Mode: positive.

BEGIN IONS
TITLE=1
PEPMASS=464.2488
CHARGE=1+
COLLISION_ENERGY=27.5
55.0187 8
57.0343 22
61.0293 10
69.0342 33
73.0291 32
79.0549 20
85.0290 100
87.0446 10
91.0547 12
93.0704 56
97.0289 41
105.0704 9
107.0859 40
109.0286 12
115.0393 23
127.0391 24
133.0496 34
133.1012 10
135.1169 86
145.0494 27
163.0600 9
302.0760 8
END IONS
[M+NH4]+ of C21H34O10; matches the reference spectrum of CC1(C)C2CC=C(COC3OC(COC4OCC(O)(CO)C4O)C(O)C(O)C3O)C1C2. Alternative with the same formula: [(1S,5R)-6,6-Dimethylbicyclo[3.1.1]hept-2-en-2-yl]methyl 6-O-alpha-L-arabinopyranosyl-beta-D-glucopyranoside (CC1(C)C2CC=C(COC3OC(COC4OCC(O)C(O)C4O)C(O)C(O)C3O)C1C2). Compound class: Prenol lipids.
Fragment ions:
  57.0343 = C3H5O+
  61.0293 = C2H5O2+
  69.0342 = C4H5O+
  73.0291 = C3H5O2+
  79.0549 = C6H7+
  85.0290 = C4H5O2+
  87.0446 = C4H7O2+
  91.0547 = C7H7+
  93.0704 = C7H9+
  97.0289 = C5H5O2+
  105.0704 = C8H9+
  107.0859 = C8H11+
  109.0286 = C6H5O2+
  115.0393 = C5H7O3+
  127.0391 = C6H7O3+
  133.0496 = C5H9O4+
  133.1012 = C10H13+
  135.1169 = C10H15+
  145.0494 = C6H9O4+
  163.0600 = C6H11O5+

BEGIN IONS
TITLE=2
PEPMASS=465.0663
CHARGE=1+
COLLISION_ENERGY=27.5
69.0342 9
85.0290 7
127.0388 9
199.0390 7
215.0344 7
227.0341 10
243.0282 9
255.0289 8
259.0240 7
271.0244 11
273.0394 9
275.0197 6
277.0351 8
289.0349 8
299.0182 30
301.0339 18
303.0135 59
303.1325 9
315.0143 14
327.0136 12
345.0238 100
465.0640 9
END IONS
Composition C20H17O13+; not identified further. (p = 1.00).
Fragment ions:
  69.0342 = C4H5O+
  85.0290 = C4H5O2+
  127.0388 = C6H7O3+
  199.0390 = C12H7O3+
  215.0344 = C12H7O4+
  227.0341 = C13H7O4+
  243.0282 = C13H7O5+
  259.0240 = C13H7O6+
  273.0394 = C14H9O6+
  275.0197 = C13H7O7+
  277.0351 = C13H9O7+
  289.0349 = C14H9O7+
  301.0339 = C15H9O7+
  345.0238 = C16H9O9+
  465.0640 = C20H17O13+ (precursor)

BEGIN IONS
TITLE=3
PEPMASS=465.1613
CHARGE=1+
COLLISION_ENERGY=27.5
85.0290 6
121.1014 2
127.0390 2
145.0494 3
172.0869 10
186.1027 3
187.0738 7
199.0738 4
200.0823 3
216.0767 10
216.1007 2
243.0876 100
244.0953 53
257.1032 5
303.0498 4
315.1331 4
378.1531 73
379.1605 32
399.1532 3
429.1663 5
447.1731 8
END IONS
Likely formula C20H24N4O9 ([M+H]+, ion C20H25N4O9+). Class: Pteridines and derivatives. (p = 0.94).
Fragment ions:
  85.0290 = C4H5O2+
  172.0869 = C10H10N3+
  216.0767 = C11H10N3O2+
  243.0876 = C12H11N4O2+
  303.0498 = C15H11O7+
  378.1531 = C17H22N4O6+•
  379.1605 = C17H23N4O6+ (C3H2O3 lost)

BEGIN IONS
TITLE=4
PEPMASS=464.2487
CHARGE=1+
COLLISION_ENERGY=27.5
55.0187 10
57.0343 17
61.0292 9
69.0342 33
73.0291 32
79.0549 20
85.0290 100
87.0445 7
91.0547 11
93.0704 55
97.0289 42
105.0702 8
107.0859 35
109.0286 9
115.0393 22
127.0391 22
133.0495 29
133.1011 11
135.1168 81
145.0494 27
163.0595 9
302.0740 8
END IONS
CC1(C)C2CC=C(COC3OC(COC4OCC(O)(CO)C4O)C(O)C(O)C3O)C1C2 or a close isomer (C21H34O10, [M+NH4]+). Class: Prenol lipids. (p = 0.94).
Fragment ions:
  55.0187 = C3H3O+
  57.0343 = C3H5O+
  61.0292 = C2H5O2+
  69.0342 = C4H5O+
  73.0291 = C3H5O2+
  79.0549 = C6H7+
  85.0290 = C4H5O2+
  87.0445 = C4H7O2+
  91.0547 = C7H7+
  93.0704 = C7H9+
  97.0289 = C5H5O2+
  105.0702 = C8H9+
  107.0859 = C8H11+
  109.0286 = C6H5O2+
  115.0393 = C5H7O3+
  127.0391 = C6H7O3+
  133.0495 = C5H9O4+
  133.1011 = C10H13+
  135.1168 = C10H15+
  145.0494 = C6H9O4+
  163.0595 = C6H11O5+
Possible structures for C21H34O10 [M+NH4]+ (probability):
  CC1(C)C2CC=C(COC3OC(COC4OC(CO)C(O)C4O)C(O)C(O)C3O)C1C2, p=9%
  CC1(C)C2CC=C(COC3OC(COC4OCC(O)(CO)C4O)C(O)C(O)C3O)C1C2, p=9%
  CC1(C)C2C=C(COC3OC(COC4OCC(O)(CO)C4O)C(O)C(O)C3O)CC1C2, p=8%
  CC1(C)C2CC=C(COC3OC(COC4OCC(O)C(O)C4O)C(O)C(O)C3O)C1C2, p=5%
  not listed, p=69%

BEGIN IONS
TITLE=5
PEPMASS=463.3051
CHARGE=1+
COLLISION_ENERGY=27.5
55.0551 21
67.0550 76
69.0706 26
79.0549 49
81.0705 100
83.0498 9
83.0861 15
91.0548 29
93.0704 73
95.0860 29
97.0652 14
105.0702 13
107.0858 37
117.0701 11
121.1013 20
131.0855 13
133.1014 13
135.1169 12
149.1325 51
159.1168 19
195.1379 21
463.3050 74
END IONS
Composition C27H43O6+; not identified further. (p = 0.95).
Fragment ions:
  55.0551 = C4H7+
  67.0550 = C5H7+
  69.0706 = C5H9+
  79.0549 = C6H7+
  81.0705 = C6H9+
  83.0498 = C5H7O+
  83.0861 = C6H11+
  91.0548 = C7H7+
  93.0704 = C7H9+
  95.0860 = C7H11+
  97.0652 = C6H9O+
  105.0702 = C8H9+
  107.0858 = C8H11+
  117.0701 = C9H9+
  121.1013 = C9H13+
  131.0855 = C10H11+
  133.1014 = C10H13+
  135.1169 = C10H15+
  149.1325 = C11H17+
  159.1168 = C12H15+
  195.1379 = C12H19O2+
  463.3050 = C27H43O6+ (precursor)

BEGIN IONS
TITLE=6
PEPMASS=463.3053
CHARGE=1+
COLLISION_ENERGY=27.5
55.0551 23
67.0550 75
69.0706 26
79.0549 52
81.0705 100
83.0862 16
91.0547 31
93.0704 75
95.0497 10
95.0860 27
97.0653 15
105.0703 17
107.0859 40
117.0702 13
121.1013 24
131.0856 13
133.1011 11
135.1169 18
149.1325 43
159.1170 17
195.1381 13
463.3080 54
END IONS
Composition C27H43O6+; not identified further. (p = 0.95).
Fragment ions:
  55.0551 = C4H7+
  67.0550 = C5H7+
  69.0706 = C5H9+
  79.0549 = C6H7+
  81.0705 = C6H9+
  83.0862 = C6H11+
  91.0547 = C7H7+
  93.0704 = C7H9+
  95.0497 = C6H7O+
  95.0860 = C7H11+
  97.0653 = C6H9O+
  105.0703 = C8H9+
  107.0859 = C8H11+
  117.0702 = C9H9+
  121.1013 = C9H13+
  131.0856 = C10H11+
  133.1011 = C10H13+
  135.1169 = C10H15+
  149.1325 = C11H17+
  159.1170 = C12H15+
  195.1381 = C12H19O2+
  463.3080 = C27H43O6+ (precursor)

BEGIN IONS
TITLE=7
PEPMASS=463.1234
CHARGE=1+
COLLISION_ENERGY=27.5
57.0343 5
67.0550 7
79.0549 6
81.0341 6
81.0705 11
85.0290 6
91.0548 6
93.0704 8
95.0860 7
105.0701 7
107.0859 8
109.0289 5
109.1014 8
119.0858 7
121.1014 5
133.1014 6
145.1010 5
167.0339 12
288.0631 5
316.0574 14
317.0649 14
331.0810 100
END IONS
Composition C22H23O11+; not identified further. (p = 0.99).
Fragment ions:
  57.0343 = C3H5O+
  67.0550 = C5H7+
  79.0549 = C6H7+
  81.0341 = C5H5O+
  81.0705 = C6H9+
  85.0290 = C4H5O2+
  91.0548 = C7H7+
  93.0704 = C7H9+
  95.0860 = C7H11+
  105.0701 = C8H9+
  107.0859 = C8H11+
  109.0289 = C6H5O2+
  109.1014 = C8H13+
  119.0858 = C9H11+
  121.1014 = C9H13+
  133.1014 = C10H13+
  145.1010 = C11H13+
  167.0339 = C8H7O4+
  316.0574 = C16H12O7+•
  331.0810 = C17H15O7+

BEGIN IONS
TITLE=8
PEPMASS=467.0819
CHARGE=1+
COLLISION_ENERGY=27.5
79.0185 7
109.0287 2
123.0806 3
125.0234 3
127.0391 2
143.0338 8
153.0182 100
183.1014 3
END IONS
Composition C20H19O13+; not identified further. Class: Benzene and substituted derivatives. (p = 1.00).
Fragment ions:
  79.0185 = C5H3O+
  143.0338 = C6H7O4+
  153.0182 = C7H5O4+

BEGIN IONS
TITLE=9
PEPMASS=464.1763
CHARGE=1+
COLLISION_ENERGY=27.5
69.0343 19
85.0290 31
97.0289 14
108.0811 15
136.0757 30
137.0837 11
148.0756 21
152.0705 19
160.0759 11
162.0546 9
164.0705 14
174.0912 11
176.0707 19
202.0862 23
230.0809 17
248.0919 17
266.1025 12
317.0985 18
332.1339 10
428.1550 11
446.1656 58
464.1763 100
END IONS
Best ion formula, uncertain: C19H30NO12+. (p = 0.80).
Fragment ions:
  69.0343 = C4H5O+
  85.0290 = C4H5O2+
  97.0289 = C5H5O2+
  108.0811 = C7H10N+
  136.0757 = C8H10NO+
  137.0837 = C8H11NO+•
  148.0756 = C9H10NO+
  152.0705 = C8H10NO2+
  160.0759 = C10H10NO+
  162.0546 = C9H8NO2+
  164.0705 = C9H10NO2+
  174.0912 = C11H12NO+
  176.0707 = C10H10NO2+
  202.0862 = C12H12NO2+
  230.0809 = C13H12NO3+
  248.0919 = C13H14NO4+
  266.1025 = C13H16NO5+
  332.1339 = C14H22NO8+
  428.1550 = C19H26NO10+ (2 H2O lost)
  446.1656 = C19H28NO11+ (H2O lost)
  464.1763 = C19H30NO12+ (precursor)

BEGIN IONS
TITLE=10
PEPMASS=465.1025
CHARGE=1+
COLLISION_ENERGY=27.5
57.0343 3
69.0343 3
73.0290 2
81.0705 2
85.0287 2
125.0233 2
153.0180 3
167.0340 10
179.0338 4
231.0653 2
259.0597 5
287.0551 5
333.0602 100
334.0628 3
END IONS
Composition C21H21O12+; not identified further. Class: Flavonoids. (p = 1.00).
Fragment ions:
  167.0340 = C8H7O4+
  179.0338 = C9H7O4+
  259.0597 = C14H11O5+
  287.0551 = C15H11O6+
  333.0602 = C16H13O8+

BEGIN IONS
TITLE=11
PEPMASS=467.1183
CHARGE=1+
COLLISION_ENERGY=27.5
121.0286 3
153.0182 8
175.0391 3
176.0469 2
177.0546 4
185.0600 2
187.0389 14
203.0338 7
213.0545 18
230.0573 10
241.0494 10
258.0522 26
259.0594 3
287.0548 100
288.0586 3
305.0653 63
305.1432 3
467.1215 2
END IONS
Likely formula C21H22O12 ([M+H]+, ion C21H23O12+). (p = 0.89).
Fragment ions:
  153.0182 = C7H5O4+
  177.0546 = C10H9O3+
  187.0389 = C11H7O3+
  203.0338 = C11H7O4+
  213.0545 = C13H9O3+
  230.0573 = C13H10O4+•
  241.0494 = C14H9O4+
  258.0522 = C14H10O5+•
  287.0548 = C15H11O6+
  305.0653 = C15H13O7+
  467.1215 = C21H23O12+ (precursor)

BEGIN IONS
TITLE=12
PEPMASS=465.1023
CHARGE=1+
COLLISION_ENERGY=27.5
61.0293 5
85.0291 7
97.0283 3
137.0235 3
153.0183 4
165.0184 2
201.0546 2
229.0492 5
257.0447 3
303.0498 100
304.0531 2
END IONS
[M+H]+, C21H20O12, O=c1c(OC2OC(CO)C(O)C(O)C2O)c(-c2ccc(O)c(O)c2)oc2cc(O)cc(O)c12, Hyperoside [level 2] Ambiguous: Isoquercitroside (O=c1c(OC2OC(C(O)CO)C(O)C2O)c(-c2ccc(O)c(O)c2)oc2cc(O)cc(O)c12) fits too. Belongs to Flavonoids.
Fragment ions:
  61.0293 = C2H5O2+
  85.0291 = C4H5O2+
  97.0283 = C5H5O2+
  137.0235 = C7H5O3+
  153.0183 = C7H5O4+
  165.0184 = C8H5O4+
  201.0546 = C12H9O3+
  229.0492 = C13H9O4+
  257.0447 = C14H9O5+
  303.0498 = C15H11O7+

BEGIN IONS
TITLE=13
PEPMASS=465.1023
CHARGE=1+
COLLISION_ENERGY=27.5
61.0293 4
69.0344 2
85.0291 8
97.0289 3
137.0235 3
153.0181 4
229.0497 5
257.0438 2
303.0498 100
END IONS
Neutral formula C21H20O12 ([M+H]+); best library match Hyperoside, SMILES O=c1c(OC2OC(CO)C(O)C(O)C2O)c(-c2ccc(O)c(O)c2)oc2cc(O)cc(O)c12. Ambiguous: Isoquercitroside (O=c1c(OC2OC(C(O)CO)C(O)C2O)c(-c2ccc(O)c(O)c2)oc2cc(O)cc(O)c12) fits too. (Phenylpropanoids and polyketides / Flavonoids).
Fragment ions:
  61.0293 = C2H5O2+
  69.0344 = C4H5O+
  85.0291 = C4H5O2+
  97.0289 = C5H5O2+
  137.0235 = C7H5O3+
  153.0181 = C7H5O4+
  229.0497 = C13H9O4+
  257.0438 = C14H9O5+
  303.0498 = C15H11O7+

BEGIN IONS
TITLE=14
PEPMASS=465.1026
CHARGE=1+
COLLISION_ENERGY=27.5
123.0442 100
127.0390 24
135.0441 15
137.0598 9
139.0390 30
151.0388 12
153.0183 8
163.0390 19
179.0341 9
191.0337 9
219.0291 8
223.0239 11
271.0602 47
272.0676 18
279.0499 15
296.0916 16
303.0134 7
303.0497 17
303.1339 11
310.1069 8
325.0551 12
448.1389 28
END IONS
Composition C21H21O12+; not identified further. (p = 1.00).
Fragment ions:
  123.0442 = C7H7O2+
  127.0390 = C6H7O3+
  135.0441 = C8H7O2+
  137.0598 = C8H9O2+
  139.0390 = C7H7O3+
  151.0388 = C8H7O3+
  153.0183 = C7H5O4+
  163.0390 = C9H7O3+
  179.0341 = C9H7O4+
  191.0337 = C10H7O4+
  219.0291 = C11H7O5+
  223.0239 = C10H7O6+
  271.0602 = C15H11O5+
  272.0676 = C15H12O5+•
  279.0499 = C13H11O7+
  303.0497 = C15H11O7+
  325.0551 = C14H13O9+

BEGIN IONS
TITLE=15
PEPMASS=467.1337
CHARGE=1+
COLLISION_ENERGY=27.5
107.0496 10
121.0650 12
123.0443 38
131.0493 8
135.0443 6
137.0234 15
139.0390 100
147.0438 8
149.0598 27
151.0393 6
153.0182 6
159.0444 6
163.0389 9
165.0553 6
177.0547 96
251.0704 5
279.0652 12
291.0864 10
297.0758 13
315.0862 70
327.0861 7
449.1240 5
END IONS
Composition C25H23O9+; not identified further. (p = 1.00).
Fragment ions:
  107.0496 = C7H7O+
  121.0650 = C8H9O+
  123.0443 = C7H7O2+
  131.0493 = C9H7O+
  135.0443 = C8H7O2+
  137.0234 = C7H5O3+
  139.0390 = C7H7O3+
  147.0438 = C9H7O2+
  149.0598 = C9H9O2+
  151.0393 = C8H7O3+
  153.0182 = C7H5O4+
  159.0444 = C10H7O2+
  163.0389 = C9H7O3+
  165.0553 = C9H9O3+
  177.0547 = C10H9O3+
  251.0704 = C16H11O3+
  279.0652 = C17H11O4+
  291.0864 = C15H15O6+
  297.0758 = C17H13O5+
  315.0862 = C17H15O6+
  327.0861 = C18H15O6+
  449.1240 = C25H21O8+ (H2O lost)

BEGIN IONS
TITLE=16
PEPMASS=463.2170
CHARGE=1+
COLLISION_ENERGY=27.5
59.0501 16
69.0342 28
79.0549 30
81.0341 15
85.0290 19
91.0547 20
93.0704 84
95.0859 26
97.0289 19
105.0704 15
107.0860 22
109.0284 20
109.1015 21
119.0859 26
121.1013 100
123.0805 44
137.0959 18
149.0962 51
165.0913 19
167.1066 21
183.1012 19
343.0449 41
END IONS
Composition C21H35O11+; not identified further. (p = 0.96).
Fragment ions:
  59.0501 = C3H7O+
  69.0342 = C4H5O+
  79.0549 = C6H7+
  81.0341 = C5H5O+
  85.0290 = C4H5O2+
  91.0547 = C7H7+
  93.0704 = C7H9+
  95.0859 = C7H11+
  97.0289 = C5H5O2+
  105.0704 = C8H9+
  107.0860 = C8H11+
  109.0284 = C6H5O2+
  109.1015 = C8H13+
  119.0859 = C9H11+
  121.1013 = C9H13+
  123.0805 = C8H11O+
  137.0959 = C9H13O+
  149.0962 = C10H13O+
  165.0913 = C10H13O2+
  167.1066 = C10H15O2+
  183.1012 = C10H15O3+

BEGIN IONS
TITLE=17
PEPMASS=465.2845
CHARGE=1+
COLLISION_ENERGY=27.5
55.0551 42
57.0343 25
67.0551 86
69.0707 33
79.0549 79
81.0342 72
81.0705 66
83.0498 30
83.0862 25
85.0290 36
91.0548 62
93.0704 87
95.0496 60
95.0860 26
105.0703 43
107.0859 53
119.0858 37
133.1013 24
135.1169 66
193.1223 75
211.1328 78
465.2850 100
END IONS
Composition C26H41O7+; not identified further. (p = 0.96).
Fragment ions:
  55.0551 = C4H7+
  57.0343 = C3H5O+
  67.0551 = C5H7+
  69.0707 = C5H9+
  79.0549 = C6H7+
  81.0342 = C5H5O+
  81.0705 = C6H9+
  83.0498 = C5H7O+
  83.0862 = C6H11+
  85.0290 = C4H5O2+
  91.0548 = C7H7+
  93.0704 = C7H9+
  95.0496 = C6H7O+
  95.0860 = C7H11+
  105.0703 = C8H9+
  107.0859 = C8H11+
  119.0858 = C9H11+
  133.1013 = C10H13+
  135.1169 = C10H15+
  193.1223 = C12H17O2+
  211.1328 = C12H19O3+
  465.2850 = C26H41O7+ (precursor)

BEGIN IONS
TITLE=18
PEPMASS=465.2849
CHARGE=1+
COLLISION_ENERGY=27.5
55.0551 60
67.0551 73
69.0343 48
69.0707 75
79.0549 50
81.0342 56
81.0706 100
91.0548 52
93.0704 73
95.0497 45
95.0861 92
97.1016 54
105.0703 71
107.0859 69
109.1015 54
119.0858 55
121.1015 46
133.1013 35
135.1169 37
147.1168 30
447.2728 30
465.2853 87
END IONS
Composition C26H41O7+; not identified further. (p = 0.98).
Fragment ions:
  55.0551 = C4H7+
  67.0551 = C5H7+
  69.0343 = C4H5O+
  69.0707 = C5H9+
  79.0549 = C6H7+
  81.0342 = C5H5O+
  81.0706 = C6H9+
  91.0548 = C7H7+
  93.0704 = C7H9+
  95.0497 = C6H7O+
  95.0861 = C7H11+
  97.1016 = C7H13+
  105.0703 = C8H9+
  107.0859 = C8H11+
  109.1015 = C8H13+
  119.0858 = C9H11+
  121.1015 = C9H13+
  133.1013 = C10H13+
  135.1169 = C10H15+
  147.1168 = C11H15+
  465.2853 = C26H41O7+ (precursor)

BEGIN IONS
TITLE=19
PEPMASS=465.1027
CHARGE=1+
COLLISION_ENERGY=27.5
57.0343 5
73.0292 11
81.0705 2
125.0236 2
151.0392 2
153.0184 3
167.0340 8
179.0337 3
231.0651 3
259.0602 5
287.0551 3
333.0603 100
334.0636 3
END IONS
Level 3: related to the [M+H]+ ion of Juglanin, O=c1c(OC2OC(CO)C(O)C2O)c(-c2ccc(O)cc2)oc2cc(O)cc(O)c12, with +CH2O2 (+46.0055 Da). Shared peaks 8, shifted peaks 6. Likely C21H20O12, observed as [M+H]+. The formula is firmer than the structure.
Fragment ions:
  57.0343 = C3H5O+
  73.0292 = C3H5O2+
  151.0392 = C8H7O3+
  153.0184 = C7H5O4+
  167.0340 = C8H7O4+
  179.0337 = C9H7O4+
  231.0651 = C13H11O4+
  259.0602 = C14H11O5+
  287.0551 = C15H11O6+
  333.0603 = C16H13O8+

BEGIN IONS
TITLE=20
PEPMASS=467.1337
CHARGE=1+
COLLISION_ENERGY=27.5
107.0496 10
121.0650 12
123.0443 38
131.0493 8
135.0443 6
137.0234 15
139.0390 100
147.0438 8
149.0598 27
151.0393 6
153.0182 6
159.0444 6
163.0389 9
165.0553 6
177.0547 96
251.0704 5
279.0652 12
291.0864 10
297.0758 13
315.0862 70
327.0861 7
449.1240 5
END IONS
Composition C25H23O9+; not identified further. (p = 1.00).
Fragment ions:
  107.0496 = C7H7O+
  121.0650 = C8H9O+
  123.0443 = C7H7O2+
  131.0493 = C9H7O+
  135.0443 = C8H7O2+
  137.0234 = C7H5O3+
  139.0390 = C7H7O3+
  147.0438 = C9H7O2+
  149.0598 = C9H9O2+
  151.0393 = C8H7O3+
  153.0182 = C7H5O4+
  159.0444 = C10H7O2+
  163.0389 = C9H7O3+
  165.0553 = C9H9O3+
  177.0547 = C10H9O3+
  251.0704 = C16H11O3+
  279.0652 = C17H11O4+
  291.0864 = C15H15O6+
  297.0758 = C17H13O5+
  315.0862 = C17H15O6+
  327.0861 = C18H15O6+
  449.1240 = C25H21O8+ (H2O lost)

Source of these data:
Organism listed for the study: Carya illinoinensis
MS platform: Q Exactive
Data set: Reference metabolome of Carya illinoinensis, several tissues, redundant spectra removed
